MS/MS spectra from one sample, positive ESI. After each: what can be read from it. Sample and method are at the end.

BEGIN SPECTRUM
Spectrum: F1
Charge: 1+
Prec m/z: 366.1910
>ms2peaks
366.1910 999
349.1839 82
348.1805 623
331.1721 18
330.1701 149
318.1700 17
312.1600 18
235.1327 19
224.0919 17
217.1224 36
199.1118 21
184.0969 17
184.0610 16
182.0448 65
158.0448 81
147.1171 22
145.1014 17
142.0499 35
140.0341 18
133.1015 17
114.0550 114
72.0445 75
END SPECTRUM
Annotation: Likely formula C19H27NO6 ([M+H]+, ion C19H28NO6+). (p = 0.86). Retention time: 3.2 min.
Fragment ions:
  72.0445 C3H6NO+
  114.0550 C5H8NO2+
  142.0499 C6H8NO3+
  158.0448 C6H8NO4+
  182.0448 C8H8NO4+
  217.1224 C14H17O2+
  330.1701 C19H24NO4+ (2 H2O lost)
  348.1805 C19H26NO5+ (H2O lost)
  366.1910 C19H28NO6+ (precursor)

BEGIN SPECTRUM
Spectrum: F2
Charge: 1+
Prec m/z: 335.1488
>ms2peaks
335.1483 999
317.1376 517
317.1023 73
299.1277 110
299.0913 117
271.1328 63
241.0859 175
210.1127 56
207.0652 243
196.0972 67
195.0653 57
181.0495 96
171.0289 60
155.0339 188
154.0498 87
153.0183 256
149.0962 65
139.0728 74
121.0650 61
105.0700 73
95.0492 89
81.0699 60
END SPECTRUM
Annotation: The ion is C18H23O6+. (p = 0.96). Retention time: 3.2 min.
Fragment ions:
  81.0699 C6H9+
  95.0492 C6H7O+
  105.0700 C8H9+
  121.0650 C8H9O+
  149.0962 C10H13O+
  153.0183 C7H5O4+
  155.0339 C7H7O4+
  171.0289 C7H7O5+
  181.0495 C9H9O4+
  195.0653 C10H11O4+
  207.0652 C11H11O4+
  241.0859 C15H13O3+ (C3H10O3 lost)
  271.1328 C17H19O3+ (CH2O2 + H2O lost)
  299.1277 C18H19O4+ (2 H2O lost)
  317.1376 C18H21O5+ (H2O lost)
  335.1483 C18H23O6+ (precursor)

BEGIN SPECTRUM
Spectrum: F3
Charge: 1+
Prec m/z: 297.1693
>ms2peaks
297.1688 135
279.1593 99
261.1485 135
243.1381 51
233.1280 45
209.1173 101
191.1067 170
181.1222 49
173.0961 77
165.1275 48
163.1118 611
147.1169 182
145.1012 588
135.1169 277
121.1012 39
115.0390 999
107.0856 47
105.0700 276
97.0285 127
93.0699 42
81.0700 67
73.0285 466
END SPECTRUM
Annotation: The ion is C16H25O5+. (p = 0.93). Retention time: 3.2 min.
Fragment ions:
  73.0285 C3H5O2+
  81.0700 C6H9+
  93.0699 C7H9+
  97.0285 C5H5O2+
  105.0700 C8H9+
  107.0856 C8H11+
  115.0390 C5H7O3+
  135.1169 C10H15+
  145.1012 C11H13+
  147.1169 C11H15+
  163.1118 C11H15O+
  165.1275 C11H17O+
  181.1222 C11H17O2+
  191.1067 C12H15O2+
  209.1173 C12H17O3+ (C4H8O2 lost)
  243.1381 C16H19O2+ (3 H2O lost)
  261.1485 C16H21O3+ (2 H2O lost)
  279.1593 C16H23O4+ (H2O lost)
  297.1688 C16H25O5+ (precursor)

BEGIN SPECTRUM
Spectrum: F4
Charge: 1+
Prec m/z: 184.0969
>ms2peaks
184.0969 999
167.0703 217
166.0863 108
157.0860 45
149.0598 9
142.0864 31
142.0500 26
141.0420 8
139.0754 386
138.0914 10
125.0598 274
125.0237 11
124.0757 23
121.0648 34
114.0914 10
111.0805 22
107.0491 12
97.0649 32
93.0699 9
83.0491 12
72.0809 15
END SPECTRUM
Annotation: The ion is C9H14NO3+. (p = 1.00). Retention time: 3.3 min.
Fragment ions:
  72.0809 C4H10N+
  97.0649 C6H9O+ (C3H5NO2 lost)
  111.0805 C7H11O+ (C2H3NO2 lost)
  121.0648 C8H9O+ (CH5NO2 lost)
  124.0757 C7H10NO+ (C2H4O2 lost)
  125.0598 C7H9O2+ (C2H5NO lost)
  139.0754 C8H11O2+ (CH3NO lost)
  142.0500 C6H8NO3+ (C3H6 lost)
  142.0864 C7H12NO2+ (C2H2O lost)
  157.0860 C8H13O3+ (HCN lost)
  166.0863 C9H12NO2+ (H2O lost)
  167.0703 C9H11O3+ (NH3 lost)
  184.0969 C9H14NO3+ (precursor)

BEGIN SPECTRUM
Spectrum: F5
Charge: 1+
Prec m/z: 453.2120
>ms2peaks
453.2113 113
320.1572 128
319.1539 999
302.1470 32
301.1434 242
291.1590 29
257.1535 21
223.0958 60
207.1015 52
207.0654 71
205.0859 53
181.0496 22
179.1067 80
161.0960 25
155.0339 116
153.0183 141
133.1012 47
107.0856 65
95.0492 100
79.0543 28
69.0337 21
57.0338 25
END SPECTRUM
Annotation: Tentative composition C23H33O9+. (p = 0.60). Retention time: 3.3 min.
Fragment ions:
  95.0492 C6H7O+
  107.0856 C8H11+
  133.1012 C10H13+
  153.0183 C7H5O4+
  155.0339 C7H7O4+
  179.1067 C11H15O2+
  205.0859 C12H13O3+
  207.0654 C11H11O4+
  207.1015 C12H15O3+
  223.0958 C12H15O4+
  301.1434 C18H21O4+
  319.1539 C18H23O5+
  453.2113 C23H33O9+ (precursor)

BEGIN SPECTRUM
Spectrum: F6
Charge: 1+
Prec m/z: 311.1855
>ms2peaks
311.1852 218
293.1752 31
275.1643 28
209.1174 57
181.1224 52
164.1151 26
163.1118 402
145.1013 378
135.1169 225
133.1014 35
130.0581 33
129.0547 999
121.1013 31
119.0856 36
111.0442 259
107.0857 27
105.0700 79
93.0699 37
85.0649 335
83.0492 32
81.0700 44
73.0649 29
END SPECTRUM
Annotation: The ion is C17H27O5+. (p = 0.99). Retention time: 3.3 min.
Fragment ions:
  81.0700 C6H9+
  85.0649 C5H9O+
  105.0700 C8H9+
  111.0442 C6H7O2+
  129.0547 C6H9O3+
  135.1169 C10H15+
  145.1013 C11H13+
  163.1118 C11H15O+
  181.1224 C11H17O2+
  209.1174 C12H17O3+
  311.1852 C17H27O5+ (precursor)

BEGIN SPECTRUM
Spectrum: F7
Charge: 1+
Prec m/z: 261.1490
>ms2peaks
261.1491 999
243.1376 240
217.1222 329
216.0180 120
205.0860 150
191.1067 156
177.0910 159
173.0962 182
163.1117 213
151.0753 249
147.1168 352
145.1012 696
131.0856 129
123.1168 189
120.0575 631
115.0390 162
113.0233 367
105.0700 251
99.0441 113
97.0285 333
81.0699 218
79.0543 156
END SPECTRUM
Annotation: Precursor ion composition C16H21O3+; no structure assigned. Retention time: 3.3 min.
Fragment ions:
  79.0543 C6H7+
  81.0699 C6H9+
  97.0285 C5H5O2+
  99.0441 C5H7O2+
  105.0700 C8H9+
  113.0233 C5H5O3+
  115.0390 C5H7O3+
  120.0575 C8H8O+•
  123.1168 C9H15+
  131.0856 C10H11+
  145.1012 C11H13+
  147.1168 C11H15+
  151.0753 C9H11O2+
  163.1117 C11H15O+ (C5H6O2 lost)
  173.0962 C12H13O+ (C4H8O2 lost)
  177.0910 C11H13O2+ (C5H8O lost)
  191.1067 C12H15O2+ (C4H6O lost)
  205.0860 C12H13O3+ (C4H8 lost)
  217.1222 C14H17O2+ (C2H4O lost)
  243.1376 C16H19O2+ (H2O lost)
  261.1491 C16H21O3+ (precursor)

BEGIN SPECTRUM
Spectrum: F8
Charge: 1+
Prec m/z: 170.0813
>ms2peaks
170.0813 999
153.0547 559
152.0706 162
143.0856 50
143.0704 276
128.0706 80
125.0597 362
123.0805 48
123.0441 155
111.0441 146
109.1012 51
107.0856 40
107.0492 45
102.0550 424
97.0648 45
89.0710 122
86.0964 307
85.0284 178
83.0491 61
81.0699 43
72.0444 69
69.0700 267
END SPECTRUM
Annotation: The ion is C8H12NO3+. (p = 1.00). Retention time: 3.3 min.
Fragment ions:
  69.0700 C5H9+
  72.0444 C3H6NO+ (C5H6O2 lost)
  81.0699 C6H9+ (C2H3NO3 lost)
  83.0491 C5H7O+ (C3H5NO2 lost)
  85.0284 C4H5O2+ (C4H7NO lost)
  86.0964 C5H12N+ (C3O3 lost)
  97.0648 C6H9O+ (C2H3NO2 lost)
  102.0550 C4H8NO2+ (C4H4O lost)
  107.0492 C7H7O+ (CH5NO2 lost)
  111.0441 C6H7O2+ (C2H5NO lost)
  123.0441 C7H7O2+ (CH5NO lost)
  125.0597 C7H9O2+ (CH3NO lost)
  128.0706 C6H10NO2+ (C2H2O lost)
  143.0704 C7H11O3+ (HCN lost)
  152.0706 C8H10NO2+ (H2O lost)
  153.0547 C8H9O3+ (NH3 lost)
  170.0813 C8H12NO3+ (precursor)

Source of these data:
Organism: Alternaria
Mass spectrometer: Q Exactive
Study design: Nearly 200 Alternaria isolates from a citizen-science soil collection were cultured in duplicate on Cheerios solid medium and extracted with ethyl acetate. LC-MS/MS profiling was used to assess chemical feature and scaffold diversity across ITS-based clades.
Sample: time: 3 weeks; extract: ethyl acetate; method: C18 reverse phase, positive ESI, Q Exactive; material: fungal culture extract
Study: Chemical and Genetic Fungal Diversity
Accession: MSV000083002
